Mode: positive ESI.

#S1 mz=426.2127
173.097 170 C12H13O+
203.107 166 C13H15O2+
225.129 190 C16H17O+
229.124 230 C15H17O2+
243.102 192
243.139 216 C16H19O2+
253.124 225
257.118 205
257.155 185
267.139 174 C18H19O2+
271.133 327
285.113 215
285.149 361 C18H21O3+
289.144 191 C17H21O4+
298.216 272
299.127 302 C18H19O4+
303.159 220 C18H23O4+
313.143 530 C19H21O4+
317.139 346 C18H21O5+
317.175 209 C19H25O4+
327.160 195 C20H23O4+
331.154 648 C19H23O5+
341.139 246 C20H21O5+
345.171 444 C20H25O5+
349.128 177 C18H21O7+
349.166 281 C19H25O6+
359.149 558 C20H23O6+
363.143 198 C19H23O7+
363.181 366 C20H27O6+
373.165 396 C21H25O6+
377.115 241
377.162 666
391.136 187
391.177 999 C21H27O7+
409.146 173
409.191 555
The ion is C21H32NO8+. RT 7.1 min.

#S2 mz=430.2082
81.070 261 C6H9+
95.086 297 C7H11+
99.044 514 C5H7O2+
173.096 306 C12H13O+
187.112 361 C13H15O+
201.091 313 C13H13O2+
203.107 267 C13H15O2+
215.107 403 C14H15O2+
229.123 304 C15H17O2+
233.117 342 C14H17O3+
243.102 408
245.117 332
257.117 538
261.112 300
275.128 516
285.112 344 C17H17O4+
289.107 305
289.144 375 C17H21O4+
293.138 323 C16H21O5+
303.123 677 C17H19O5+
317.139 535 C18H21O5+
317.176 297 C19H25O4+
321.133 574 C17H21O6+
331.117 378 C18H19O6+
335.149 850 C18H23O6+
345.135 322
345.168 268
349.132 344
349.164 387 C19H25O6+
353.160 503 C18H25O7+
363.144 830 C19H23O7+
367.179 358
377.156 284
381.156 999 C19H25O8+
395.169 770 C20H27O8+
402.228 459
Likely formula C20H28O9 ([M+NH4]+, ion C20H32NO9+). RT 7.1 min.

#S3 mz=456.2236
89.060 999 C4H9O2+
99.044 123 C5H7O2+
103.039 308 C4H7O3+
117.055 449 C5H9O3+
131.071 85 C6H11O3+
133.086 515 C6H13O3+
173.081 876 C8H13O4+
177.113 345 C8H17O4+
241.124 86
255.140 94
273.147 87
283.133 103
287.128 91
301.108 89
301.144 110
311.127 152 C19H19O4+
315.123 87
315.159 104 C19H23O4+
329.139 146 C19H21O5+
333.139 85
343.155 176 C20H23O5+
347.150 114 C19H23O6+
357.133 98 C20H21O6+
361.128 97 C19H21O7+
361.165 198 C20H25O6+
371.149 96 C21H23O6+
375.142 86
375.184 98
379.179 98
389.161 198 C21H25O7+
393.198 88
403.173 116
407.131 114
407.177 209
421.188 200
439.207 107
Likely formula C22H30O9 ([M+NH4]+, ion C22H34NO9+). RT 7.1 min.

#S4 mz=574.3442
87.044 22
89.060 49 C4H9O2+
115.076 303 C6H11O2+
117.055 999 C5H9O3+
117.091 21
127.076 21
131.070 14
133.086 30
143.107 42 C8H15O2+
161.081 109 C7H13O4+
249.133 11
574.348 37 precursor
Likely formula C25H48O13 ([M+NH4]+, ion C25H52NO13+). Likely class: Carboxylic acids and derivatives. RT 7.1 min.
Candidates, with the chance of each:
  C=COCCOCCOCCOCCOCCOCCOCCOCCOCCOCCOCC(=O)OC as [M+NH4]+ 42%
  CCCC(=O)OCCOCCOCCOCCOCCOCCOCCOCCOCCOCC(=O)OC as [M+NH4]+ 8%
  C=COCCOCCOCCOCCOCCOCCOCCOCCOCCOCCOCCC(=O)O as [M+NH4]+ 8%
  COC(=O)COCCOCCOCCOCCOCCOCCOCCOCCOCC(=O)OC(C)(C)C as [M+NH4]+ 4%
  COC(=O)COCCOCCOCCOCCOCCOCCOCCOCCOCCOCCOCCN as [M+H]+ 4%
  something else 34%

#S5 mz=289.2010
79.054 149 C6H7+
81.070 143 C6H9+
83.049 39
85.101 124 C6H13+
91.054 57 C7H7+
93.070 53 C7H9+
95.086 191 C7H11+
97.065 139 C6H9O+
99.080 162 C6H11O+
101.060 106 C5H9O2+
105.070 67 C8H9+
109.065 58 C7H9O+
109.101 97 C8H13+
111.044 92 C6H7O2+
113.060 110 C6H9O2+
113.096 170 C7H13O+
119.086 129 C9H11+
123.080 92 C8H11O+
125.060 111 C7H9O2+
127.112 60 C8H15O+
129.055 215 C6H9O3+
133.101 64 C10H13+
137.060 147 C8H9O2+
137.096 117 C9H13O+
141.091 70 C8H13O2+
151.075 41 C9H11O2+
155.107 178 C9H15O2+
161.133 113 C12H17+
175.148 190 C13H19+
177.127 81 C12H17O+
179.143 137 C12H19O+
193.159 910 C13H21O+
203.143 77 C14H19O+
221.154 999 C14H21O2+
239.164 337 C14H23O3+
253.180 56 C15H25O3+
Likely formula C15H28O5 ([M+H]+, ion C15H29O5+). RT 7.1 min.

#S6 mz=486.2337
87.044 329 C4H7O2+
89.060 442 C4H9O2+
99.044 999 C5H7O2+
109.065 247 C7H9O+
111.081 198 C7H11O+
117.055 980 C5H9O3+
127.076 349 C7H11O2+
133.086 316 C6H13O3+
143.107 219 C8H15O2+
243.101 224 C15H15O3+
257.118 229 C16H17O3+
271.133 195
285.112 197
299.127 229
313.144 311
327.124 206
331.117 208
331.154 308
341.138 321 C20H21O5+
345.133 225
345.171 206 C20H25O5+
355.155 246 C21H23O5+
359.149 316 C20H23O6+
363.144 227
373.165 346 C21H25O6+
377.160 274 C20H25O7+
387.142 269
391.129 205
391.180 325
401.158 265
405.151 236
419.172 506
437.140 262
437.192 306
447.348 271
451.203 468
Likely formula C23H32O10 ([M+NH4]+, ion C23H36NO10+). RT 7.2 min.

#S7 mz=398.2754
83.086 253 C6H11+
89.060 999 C4H9O2+
99.044 331 C5H7O2+
111.081 170 C7H11O+
112.112 235
117.055 75 C5H9O3+
129.091 114 C7H13O2+
133.086 917 C6H13O3+
143.107 736 C8H15O2+
155.107 681 C9H15O2+
177.112 151 C8H17O4+
221.138 94 C10H21O5+
229.123 73
243.101 73
257.118 69
271.133 69
275.128 82
285.148 115
289.143 86
303.123 109
303.159 122
317.175 118
321.133 102
321.170 75
331.117 86
331.154 164
335.148 78
335.186 76
345.170 119
349.128 128
349.166 104
349.223 462 C17H33O7+
363.142 102
363.181 193
381.153 119
381.192 154
The ion is C18H40NO8+. RT 7.2 min.

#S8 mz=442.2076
89.060 428 C4H9O2+
99.044 999 C5H7O2+
117.055 355 C5H9O3+
117.091 336 C6H13O2+
173.096 277 C12H13O+
213.092 272
227.107 370 C15H15O2+
241.123 318 C16H17O2+
259.132 291 C16H19O3+
269.117 389
273.113 368
287.128 514
297.112 313 C18H17O4+
301.143 380 C18H21O4+
305.138 300 C17H21O5+
315.122 488 C18H19O5+
315.159 329 C19H23O4+
319.154 291 C18H23O5+
329.138 597 C19H21O5+
329.175 386 C20H25O4+
333.134 404 C18H21O6+
347.149 780 C19H23O6+
347.186 273 C20H27O5+
357.132 295
357.171 278
361.126 292
361.165 304 C20H25O6+
365.160 494 C19H25O7+
375.142 699
375.189 309 C17H29NO8+•
379.175 460 C20H27O7+
389.152 295
393.152 787
407.166 684
407.210 305
425.179 506
The ion is C21H32NO9+. RT 7.2 min.

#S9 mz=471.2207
83.048 19 C5H7O+
85.028 6
95.085 6
101.060 40 C5H9O2+
111.044 121 C6H7O2+
123.081 6
129.055 50 C6H9O3+
147.065 11
169.086 36 C9H13O3+
187.097 44 C9H15O4+
191.068 21 C9H12NaO3+
195.063 29 C8H12NaO4+
213.074 19 C8H14NaO5+
227.089 392 C9H16NaO5+
245.138 133 C12H21O5+
267.120 201 C12H20NaO5+
281.099 47 C12H18NaO6+
299.110 26 C12H20NaO7+
367.137 17 C16H24NaO8+
385.156 16
413.188 5
471.222 999 precursor
Likely formula C21H36O10 ([M+Na]+, ion C21H36NaO10+). RT 7.2 min.

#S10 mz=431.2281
81.070 11
83.049 213 C5H7O+
85.029 47 C4H5O2+
95.086 63 C7H11+
97.101 11
101.060 301 C5H9O2+
105.070 13
111.044 999 C6H7O2+
123.080 48 C8H11O+
125.096 16
129.055 442 C6H9O3+
141.091 53 C8H13O2+
147.065 100 C6H11O4+
151.075 12
169.086 348 C9H13O3+
187.097 871 C9H15O4+
227.128 331 C12H19O4+
245.138 321 C12H21O5+
373.186 203 C18H29O8+
431.228 222 precursor
The ion is C21H35O9+. RT 7.2 min.

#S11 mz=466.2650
83.049 68 C5H7O+
85.029 18
87.044 41 C4H7O2+
95.086 19
101.060 140 C5H9O2+
111.044 491 C6H7O2+
123.081 18
129.055 163 C6H9O3+
141.091 19
147.065 28
155.070 72 C8H11O3+
169.086 171 C9H13O3+
173.081 27
187.097 417 C9H15O4+
191.091 12
227.128 112 C12H19O4+
245.138 999 C12H21O5+
259.118 23
373.186 160 C18H29O8+
431.228 379 C21H35O9+
Likely formula C21H36O10 ([M+NH4]+, ion C21H40NO10+). RT 7.2 min.

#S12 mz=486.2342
87.044 278 C4H7O2+
89.060 591 C4H9O2+
99.044 999 C5H7O2+
107.086 191 C8H11+
109.065 194 C7H9O+
117.055 257 C5H9O3+
119.085 174 C9H11+
133.086 435 C6H13O3+
147.081 183 C10H11O+
167.071 175 C9H11O3+
231.101 218 C14H15O3+
239.108 182
257.118 192 C16H17O3+
271.132 181
285.111 224
299.128 239
313.143 310
327.122 208
331.154 212
341.138 212 C20H21O5+
345.134 216
345.167 213
359.150 290 C20H23O6+
373.164 278 C21H25O6+
377.117 169
377.164 238
387.143 178
391.137 165
391.179 322
401.157 289
405.153 219
419.170 447 C22H27O8+
433.182 187
437.186 361
447.345 192
451.205 315
Likely formula C23H32O10 ([M+NH4]+, ion C23H36NO10+). RT 7.3 min.

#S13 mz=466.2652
83.049 71 C5H7O+
85.029 24
95.086 22
101.060 159 C5H9O2+
111.044 529 C6H7O2+
123.081 21
129.055 199 C6H9O3+
141.091 20
147.065 39
169.086 195 C9H13O3+
187.097 546 C9H15O4+
227.128 145 C12H19O4+
245.139 999 C12H21O5+
373.186 236 C18H29O8+
431.228 495 C21H35O9+
Likely formula C21H36O10 ([M+NH4]+, ion C21H40NO10+). RT 7.3 min.

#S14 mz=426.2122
101.060 348 C5H9O2+
111.044 418 C6H7O2+
129.055 494 C6H9O3+
147.065 360 C6H11O4+
154.050 532 C7H8NO3+
171.116 249 C13H15+
173.096 206 C12H13O+
208.097 999 C11H14NO3+
215.107 247 C14H15O2+
225.128 216 C16H17O+
229.124 244 C15H17O2+
239.107 205
243.138 238 C16H19O2+
253.123 273
257.154 231 C17H21O2+
271.133 371
285.113 205
285.149 503 C18H21O3+
289.143 252 C17H21O4+
299.128 392 C18H19O4+
299.164 208 C19H23O3+
303.159 297 C18H23O4+
313.143 545 C19H21O4+
317.138 388 C18H21O5+
331.154 707 C19H23O5+
341.139 297 C20H21O5+
345.134 205 C19H21O6+
345.170 494 C20H25O5+
349.165 341 C19H25O6+
359.149 769 C20H23O6+
359.188 215
363.181 330 C20H27O6+
373.165 385 C21H25O6+
377.160 870 C20H25O7+
391.175 993 C21H27O7+
409.189 547
The ion is C21H32NO8+. RT 7.3 min.

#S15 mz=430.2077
159.081 270 C11H11O+
187.112 268 C13H15O+
215.107 384 C14H15O2+
217.122 275 C14H17O2+
229.122 350 C15H17O2+
233.117 299 C14H17O3+
243.102 445
247.133 284 C15H19O3+
257.117 452
261.112 317
267.140 318
275.128 525
285.112 301 C17H17O4+
285.148 333 C18H21O3+
289.143 388 C17H21O4+
293.138 271 C16H21O5+
303.122 668 C17H19O5+
303.159 276 C18H23O4+
307.154 306 C17H23O5+
317.138 566 C18H21O5+
317.175 426 C19H25O4+
321.133 605 C17H21O6+
331.118 429 C18H19O6+
335.149 833 C18H23O6+
345.133 352 C19H21O6+
345.170 598
349.129 391 C18H21O7+
349.161 341
353.160 422 C18H25O7+
363.144 825 C19H23O7+
363.182 295
367.176 373 C19H27O7+
377.200 396
381.154 999 C19H25O8+
395.169 599 C20H27O8+
413.182 438 C20H29O9+
Likely formula C20H28O9 ([M+NH4]+, ion C20H32NO9+). RT 7.4 min.

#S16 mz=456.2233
99.044 41 C5H7O2+
113.060 382 C6H9O2+
117.055 601 C5H9O3+
129.091 220 C7H13O2+
141.091 70 C8H13O2+
155.107 999 C9H15O2+
161.081 50 C7H13O4+
227.107 37
241.123 48 C16H17O2+
255.138 41
269.117 44
283.132 58
287.127 49
289.166 40 C14H25O6+
301.106 37
301.143 67
311.127 51
315.122 46
315.158 55 C19H23O4+
319.153 42 C18H23O5+
329.138 65 C19H21O5+
343.153 85 C20H23O5+
347.148 64 C19H23O6+
357.132 43 C20H21O6+
361.127 45 C19H21O7+
361.164 87 C20H25O6+
371.148 44 C21H23O6+
375.142 45
375.180 59 C21H27O6+
379.178 60
389.161 93 C21H25O7+
393.196 51
403.172 48
407.173 113
421.188 89
439.205 42
Likely formula C22H30O9 ([M+NH4]+, ion C22H34NO9+). RT 7.4 min.

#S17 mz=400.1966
99.044 999 C5H7O2+
101.060 245 C5H9O2+
209.079 565
210.082 582
213.074 472
214.077 513
231.102 227
245.118 371
259.133 268 C16H19O3+
263.128 211 C15H19O4+
273.112 325 C16H17O4+
273.146 228
277.144 241 C16H21O4+
287.128 336 C17H19O4+
291.123 262 C16H19O5+
294.134 246 C15H20NO5+
295.115 373
296.118 926
300.113 314
301.143 192 C18H21O4+
305.138 478 C17H21O5+
305.175 202 C18H25O4+
308.295 293
319.118 228 C17H19O6+
319.155 245 C18H23O5+
323.149 321 C17H23O6+
333.133 417 C18H21O6+
333.171 209
336.144 443 C17H22NO6+
337.164 291 C18H25O6+
347.149 217 C19H23O6+
351.144 669 C18H23O7+
351.182 187
365.160 616 C19H25O7+
365.198 225
383.170 546 C19H27O8+
The ion is C19H30NO8+. RT 7.5 min.

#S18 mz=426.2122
99.044 181 C5H7O2+
117.055 250 C5H9O3+
135.081 179 C9H11O+
171.117 175 C13H15+
189.091 178 C12H13O2+
199.112 185 C14H15O+
225.128 185 C16H17O+
229.123 222 C15H17O2+
231.101 220 C14H15O3+
243.139 250 C16H19O2+
253.124 312
257.118 287
257.153 192 C17H21O2+
271.133 405
281.117 274 C18H17O3+
285.113 195
285.149 339 C18H21O3+
289.143 232 C17H21O4+
299.128 447 C18H19O4+
303.159 324 C18H23O4+
313.143 455 C19H21O4+
317.138 341 C18H21O5+
317.176 185 C19H25O4+
327.123 230 C19H19O5+
327.160 198 C20H23O4+
331.154 791 C19H23O5+
341.138 222 C20H21O5+
345.133 225 C19H21O6+
345.171 375 C20H25O5+
349.165 356 C19H25O6+
359.149 702 C20H23O6+
363.181 396 C20H27O6+
373.163 226
377.160 999 C20H25O7+
391.175 754 C21H27O7+
409.187 576 C21H29O8+
Likely formula C21H28O8 ([M+NH4]+, ion C21H32NO8+). RT 7.6 min.

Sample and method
Source given for the study: environmental samples
MS platform: Q Exactive
Preparation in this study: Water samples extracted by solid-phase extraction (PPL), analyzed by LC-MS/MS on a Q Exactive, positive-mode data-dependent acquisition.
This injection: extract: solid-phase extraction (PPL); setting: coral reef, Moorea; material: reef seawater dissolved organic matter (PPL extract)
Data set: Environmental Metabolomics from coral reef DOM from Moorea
